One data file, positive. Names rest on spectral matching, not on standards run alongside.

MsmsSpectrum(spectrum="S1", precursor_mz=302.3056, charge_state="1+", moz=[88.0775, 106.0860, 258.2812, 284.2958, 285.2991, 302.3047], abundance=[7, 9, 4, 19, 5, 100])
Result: Ion formula C18H40NO2+; adduct and structure open. It comes off at 385 s.
Peaks:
- 284.2958: C18H38NO+ loss of H2O
- 302.3047: C18H40NO2+ precursor

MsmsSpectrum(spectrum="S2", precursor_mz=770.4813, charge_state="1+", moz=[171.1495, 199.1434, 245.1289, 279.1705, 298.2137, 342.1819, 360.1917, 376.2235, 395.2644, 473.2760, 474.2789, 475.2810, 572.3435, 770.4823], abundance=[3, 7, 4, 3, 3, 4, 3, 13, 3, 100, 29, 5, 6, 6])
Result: Ion C40H64N7O8+, likely [M+H]+ of C40H63N7O8; structure open. Likely class: Polypeptides. It comes off at 286 s.
Ranked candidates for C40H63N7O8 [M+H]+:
- CC(C)CC(NC(=O)C(Cc1ccccc1)NC(=O)C1CCCN1C(=O)C1CCCN1C(=O)C(NC(=O)C(NC(=O)C(N)C(C)C)C(C)C)C(C)C)C(=O)O (in silico): 15%
- something else: 85%
Peaks:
- 199.1434: C10H19N2O2+
- 245.1289: C14H17N2O2+
- 473.2760: C25H37N4O5+
- 770.4823: C40H64N7O8+ precursor

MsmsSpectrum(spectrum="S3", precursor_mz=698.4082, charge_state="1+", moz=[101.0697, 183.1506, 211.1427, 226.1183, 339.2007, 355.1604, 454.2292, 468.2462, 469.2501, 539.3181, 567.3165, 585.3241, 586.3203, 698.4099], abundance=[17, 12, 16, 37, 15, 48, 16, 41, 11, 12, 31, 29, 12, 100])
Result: Ion C32H56N7O10+, likely [M+H]+ of C32H55N7O10; structure open. Likely class: Carboxylic acids and derivatives. It comes off at 230 s.
Peaks:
- 211.1427: C9H17N5O+•
- 226.1183: C10H16N3O3+
- 454.2292: C20H32N5O7+
- 468.2462: C21H34N5O7+
- 539.3181: C25H43N6O7+ loss of C7H13NO3
- 585.3241: C26H45N6O9+ loss of C6H11NO
- 698.4099: C32H56N7O10+ precursor

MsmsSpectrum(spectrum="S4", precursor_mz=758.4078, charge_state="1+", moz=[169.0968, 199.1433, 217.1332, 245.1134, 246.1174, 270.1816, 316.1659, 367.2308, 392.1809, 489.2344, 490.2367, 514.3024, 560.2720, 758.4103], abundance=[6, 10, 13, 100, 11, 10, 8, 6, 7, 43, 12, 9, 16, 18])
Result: Ion C37H56N7O10+, likely [M+H]+ of C37H55N7O10; structure open. Likely class: Carboxylic acids and derivatives. It comes off at 234 s.
Ranked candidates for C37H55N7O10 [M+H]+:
- CC(NC(=O)C(NC(=O)C(N)C(C)C)C(C)C)C(=O)N1CCCC1C(=O)NC(Cc1ccccc1)C(=O)N1CCCC1C(=O)NC(CCC(=O)O)C(=O)O (in silico): 12%
- something else: 88%
Peaks:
- 169.0968: C8H13N2O2+
- 199.1433: C10H19N2O2+
- 217.1332: C13H17N2O+
- 270.1816: C13H24N3O3+
- 316.1659: C17H22N3O3+
- 489.2344: C24H33N4O7+
- 560.2720: C27H38N5O8+ loss of C10H18N2O2
- 758.4103: C37H56N7O10+ precursor

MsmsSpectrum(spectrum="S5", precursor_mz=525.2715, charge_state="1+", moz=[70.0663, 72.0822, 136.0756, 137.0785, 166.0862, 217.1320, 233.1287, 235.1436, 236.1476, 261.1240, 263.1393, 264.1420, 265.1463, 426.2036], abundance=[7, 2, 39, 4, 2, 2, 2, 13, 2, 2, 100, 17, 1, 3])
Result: Ion formula C28H37N4O6+; adduct and structure open. Likely class: Carboxylic acids and derivatives. It comes off at 239 s.
Peaks:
- 136.0756: C8H10NO+
- 235.1436: C13H19N2O2+
- 263.1393: C14H19N2O3+

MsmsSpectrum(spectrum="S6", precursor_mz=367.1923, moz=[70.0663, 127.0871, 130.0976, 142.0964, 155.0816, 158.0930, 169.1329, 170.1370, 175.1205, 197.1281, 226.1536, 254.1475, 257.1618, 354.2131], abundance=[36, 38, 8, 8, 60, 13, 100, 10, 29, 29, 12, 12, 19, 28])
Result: Not annotated. It comes off at 201 s.

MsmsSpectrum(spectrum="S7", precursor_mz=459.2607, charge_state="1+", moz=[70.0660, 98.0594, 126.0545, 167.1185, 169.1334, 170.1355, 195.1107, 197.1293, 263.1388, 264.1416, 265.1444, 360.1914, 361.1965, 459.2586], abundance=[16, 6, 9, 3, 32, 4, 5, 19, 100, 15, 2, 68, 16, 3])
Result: Ion C24H35N4O5+, likely [M+H]+ of C24H34N4O5; structure open. It comes off at 224 s.
Ranked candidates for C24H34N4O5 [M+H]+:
- CC(C)C(N)C(=O)N1CCCC1C(=O)N1CCCC1C(=O)NC(Cc1ccccc1)C(=O)O (in silico): 22%
- something else: 78%
Peaks:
- 70.0660: C4H8N+
- 98.0594: C5H8NO+
- 126.0545: C6H8NO2+
- 169.1334: C9H17N2O+
- 197.1293: C10H17N2O2+
- 263.1388: C14H19N2O3+ loss of C10H16N2O2
- 360.1914: C19H26N3O4+ loss of C5H9NO
- 459.2586: C24H35N4O5+ precursor

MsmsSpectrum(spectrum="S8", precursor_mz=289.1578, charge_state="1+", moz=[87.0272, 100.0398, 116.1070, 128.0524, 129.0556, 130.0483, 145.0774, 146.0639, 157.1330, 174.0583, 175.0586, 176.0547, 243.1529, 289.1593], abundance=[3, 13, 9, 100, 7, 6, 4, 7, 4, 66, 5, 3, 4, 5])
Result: Ion C13H25N2O3S+, likely [M+H]+ of C13H24N2O3S; structure open. Likely class: Carboxylic acids and derivatives. It comes off at 245 s.
Ranked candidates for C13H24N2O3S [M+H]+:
- CCCCCC(=O)NCC1NC(C(=O)O)C(C)(C)S1 (in silico): 12%
- something else: 88%
Peaks:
- 100.0398: C4H6NO2+ loss of C9H19NOS
- 116.1070: C6H14NO+ loss of C7H11NO2S
- 128.0524: C6H10NS+ loss of C7H15NO3
- 146.0639: C6H12NOS+ loss of C7H13NO2
- 157.1330: C8H17N2O+ loss of C5H8O2S
- 174.0583: C7H12NO2S+ loss of C6H13NO
- 175.0586: C11H11S+ loss of C2H14N2O3
- 289.1593: C13H25N2O3S+ precursor

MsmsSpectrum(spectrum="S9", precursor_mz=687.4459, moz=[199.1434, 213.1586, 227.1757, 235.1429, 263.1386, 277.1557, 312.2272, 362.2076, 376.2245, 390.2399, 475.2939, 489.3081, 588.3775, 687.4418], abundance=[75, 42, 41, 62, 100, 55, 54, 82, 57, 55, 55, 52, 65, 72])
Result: Unknown. It comes off at 373 s.

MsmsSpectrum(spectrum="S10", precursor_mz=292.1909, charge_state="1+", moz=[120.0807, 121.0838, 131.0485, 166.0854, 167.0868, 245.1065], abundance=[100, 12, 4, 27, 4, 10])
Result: Putatively Phe-C8:0 (C17H25NO3, [M+H]+): CCCCCCCC(=O)NC(Cc1ccccc1)C(=O)O. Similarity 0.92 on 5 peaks. It comes off at 368 s.
Peaks:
- 120.0807: C8H10N+ phenylalanine immonium
- 131.0485: C9H7O+ loss of C8H19NO2
- 166.0854: C9H12NO2+ from *NC(Cc1ccccc1)C(=O)O

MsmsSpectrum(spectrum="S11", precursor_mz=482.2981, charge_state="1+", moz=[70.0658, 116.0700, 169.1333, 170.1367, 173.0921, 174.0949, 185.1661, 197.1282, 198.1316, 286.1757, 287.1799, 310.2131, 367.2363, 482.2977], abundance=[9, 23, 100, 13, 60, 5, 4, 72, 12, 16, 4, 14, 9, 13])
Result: Ion C23H40N5O6+, likely [M+H]+ of C23H39N5O6; structure open. Likely class: Polypeptides. It comes off at 206 s.
Ranked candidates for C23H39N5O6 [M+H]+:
- CC(C)CC(NC(=O)C(NC(=O)C1CCCN1)C(C)C)C(=O)NCC(=O)N1CCCC1C(=O)O (in silico): 15%
- something else: 85%
Peaks:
- 70.0658: C4H8N+
- 116.0700: C5H10NO2+
- 169.1333: C9H17N2O+
- 173.0921: C7H13N2O3+
- 197.1282: C10H17N2O2+
- 286.1757: C13H24N3O4+ loss of C10H16N2O2
- 310.2131: C16H28N3O3+ loss of C7H12N2O3
- 482.2977: C23H40N5O6+ precursor

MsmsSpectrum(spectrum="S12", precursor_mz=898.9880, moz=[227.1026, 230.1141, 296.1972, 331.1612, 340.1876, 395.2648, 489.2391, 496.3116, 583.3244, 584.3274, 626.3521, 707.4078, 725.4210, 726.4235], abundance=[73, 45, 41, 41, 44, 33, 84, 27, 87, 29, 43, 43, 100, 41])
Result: Unknown. It comes off at 300 s.

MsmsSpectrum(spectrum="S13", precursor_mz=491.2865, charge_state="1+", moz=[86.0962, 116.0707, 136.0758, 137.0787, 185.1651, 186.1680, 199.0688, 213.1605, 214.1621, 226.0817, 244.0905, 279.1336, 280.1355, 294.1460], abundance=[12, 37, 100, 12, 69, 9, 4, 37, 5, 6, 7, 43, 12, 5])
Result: Ion C25H39N4O6+, likely [M+H]+ of C25H38N4O6; structure open. Likely class: Polypeptides. It comes off at 217 s.
Ranked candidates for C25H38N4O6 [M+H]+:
- CC(C)CC(N)C(=O)NC(C(=O)NC(Cc1ccc(O)cc1)C(=O)N1CCCC1C(=O)O)C(C)C (in silico): 8%
- CCC(C)C(N)C(=O)NC(C(=O)NC(Cc1ccc(O)cc1)C(=O)N1CCCC1C(=O)O)C(C)C (in silico): 3%
- something else: 89%
Peaks:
- 86.0962: C5H12N+
- 116.0707: C5H10NO2+
- 136.0758: C8H10NO+
- 185.1651: C10H21N2O+
- 213.1605: C11H21N2O2+
- 226.0817: C9H12N3O4+
- 279.1336: C14H19N2O4+
- 294.1460: C14H20N3O4+ loss of C11H19NO2

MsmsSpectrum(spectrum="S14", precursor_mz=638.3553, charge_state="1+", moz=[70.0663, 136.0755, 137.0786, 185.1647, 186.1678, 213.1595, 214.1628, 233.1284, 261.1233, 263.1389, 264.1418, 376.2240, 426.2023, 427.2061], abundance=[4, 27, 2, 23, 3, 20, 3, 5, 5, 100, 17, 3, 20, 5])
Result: Ion C34H48N5O7+, likely [M+H]+ of C34H47N5O7; structure open. Likely class: Polypeptides. It comes off at 264 s.
Peaks:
- 136.0755: C8H10NO+
- 185.1647: C10H21N2O+
- 213.1595: C11H21N2O2+
- 233.1284: C13H17N2O2+
- 261.1233: C14H17N2O3+
- 263.1389: C14H19N2O3+
- 426.2023: C23H28N3O5+

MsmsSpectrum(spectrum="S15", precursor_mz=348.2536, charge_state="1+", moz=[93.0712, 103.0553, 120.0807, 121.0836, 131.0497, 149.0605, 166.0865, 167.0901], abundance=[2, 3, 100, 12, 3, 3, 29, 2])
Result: Level 2: N-Dodecanoylphenylalanine | C21H33NO3 | [M+H]+ | CCCCCCCCCCCC(=O)NC(Cc1ccccc1)C(=O)O The spectrum does not place double bonds or branches. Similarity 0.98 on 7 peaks. It comes off at 454 s.
Peaks:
- 120.0807: C8H10N+
- 131.0497: C9H7O+
- 149.0605: C9H9O2+ loss of C12H25NO
- 166.0865: C9H12NO2+ loss of C12H22O

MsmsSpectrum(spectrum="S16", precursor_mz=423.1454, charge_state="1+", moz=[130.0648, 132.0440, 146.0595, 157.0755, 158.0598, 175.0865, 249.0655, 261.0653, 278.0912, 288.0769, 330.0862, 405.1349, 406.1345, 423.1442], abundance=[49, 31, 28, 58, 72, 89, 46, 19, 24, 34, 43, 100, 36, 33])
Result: Ion C25H19N4O3+, likely [M+H]+ of C25H18N4O3; structure open. It comes off at 310 s.
Ranked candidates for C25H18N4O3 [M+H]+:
- Asperlicin E, O=C1c2ccccc2-n2c(nc3ccccc3c2=O)C2CC3(O)c4ccccc4NC3N12: 44%
- O=C1NC(CC23OC2Nc2ccccc23)c2nc3ccccc3c(=O)n2-c2ccccc21: 12%
- something else: 44%
Peaks:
- 130.0648: C9H8N+
- 132.0440: C8H6NO+
- 146.0595: C9H8NO+
- 157.0755: C10H9N2+
- 158.0598: C10H8NO+
- 175.0865: C10H11N2O+
- 249.0655: C15H9N2O2+ loss of C10H10N2O
- 261.0653: C16H9N2O2+ loss of C9H10N2O
- 278.0912: C16H12N3O2+ loss of C9H7NO
- 288.0769: C17H10N3O2+ loss of C8H9NO
- 330.0862: C19H12N3O3+ loss of C6H7N
- 405.1349: C25H17N4O2+ loss of H2O
- 423.1442: C25H19N4O3+ precursor

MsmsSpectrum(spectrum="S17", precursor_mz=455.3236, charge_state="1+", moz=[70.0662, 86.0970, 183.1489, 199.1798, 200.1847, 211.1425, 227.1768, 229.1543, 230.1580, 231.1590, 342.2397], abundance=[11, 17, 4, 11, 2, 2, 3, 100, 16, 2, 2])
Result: Ion formula C23H43N4O5+; adduct and structure open. Likely class: Polypeptides. It comes off at 248 s.
Peaks:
- 86.0970: C5H12N+
- 183.1489: C10H19N2O+
- 199.1798: C11H23N2O+
- 229.1543: C11H21N2O3+

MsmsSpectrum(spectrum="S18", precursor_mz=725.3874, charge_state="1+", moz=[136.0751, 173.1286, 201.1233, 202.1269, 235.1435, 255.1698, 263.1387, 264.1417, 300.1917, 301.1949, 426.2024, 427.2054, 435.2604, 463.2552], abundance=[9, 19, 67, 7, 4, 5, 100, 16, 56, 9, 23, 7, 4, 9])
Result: Ion C37H53N6O9+, likely [M+H]+ of C37H52N6O9; structure open. It comes off at 268 s.
Ranked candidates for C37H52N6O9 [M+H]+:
- CC(C)CC(NC(=O)C(N)CO)C(=O)NC(C(=O)NC(Cc1ccc(O)cc1)C(=O)N1CCCC1C(=O)NC(Cc1ccccc1)C(=O)O)C(C)C (in silico): 10%
- something else: 90%
Peaks:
- 136.0751: C8H10NO+
- 173.1286: C8H17N2O2+
- 201.1233: C9H17N2O3+
- 255.1698: C13H23N2O3+
- 263.1387: C14H19N2O3+
- 300.1917: C14H26N3O4+
- 426.2024: C23H28N3O5+
- 463.2552: C23H35N4O6+

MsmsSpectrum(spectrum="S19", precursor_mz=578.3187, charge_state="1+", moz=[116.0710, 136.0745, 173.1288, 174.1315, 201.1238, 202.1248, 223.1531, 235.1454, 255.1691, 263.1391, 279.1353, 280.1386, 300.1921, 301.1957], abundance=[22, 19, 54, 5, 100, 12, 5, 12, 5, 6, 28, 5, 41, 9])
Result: Ion formula C28H44N5O8+; adduct and structure open. It comes off at 225 s.
Peaks:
- 116.0710: C5H10NO2+
- 136.0745: C6H8N4+•
- 173.1288: C8H17N2O2+
- 201.1238: C9H17N2O3+
- 223.1531: C10H23O5+
- 235.1454: C13H19N2O2+
- 263.1391: C14H19N2O3+
- 279.1353: C14H19N2O4+
- 300.1921: C14H26N3O4+

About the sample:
Source given for the study: food metagenome
MS platform: maXis
Method: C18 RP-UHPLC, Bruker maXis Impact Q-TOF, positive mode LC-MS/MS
Extract: ethanol
Material: food and beverage
Dataset: Global Foodomics dataset 3500
Repository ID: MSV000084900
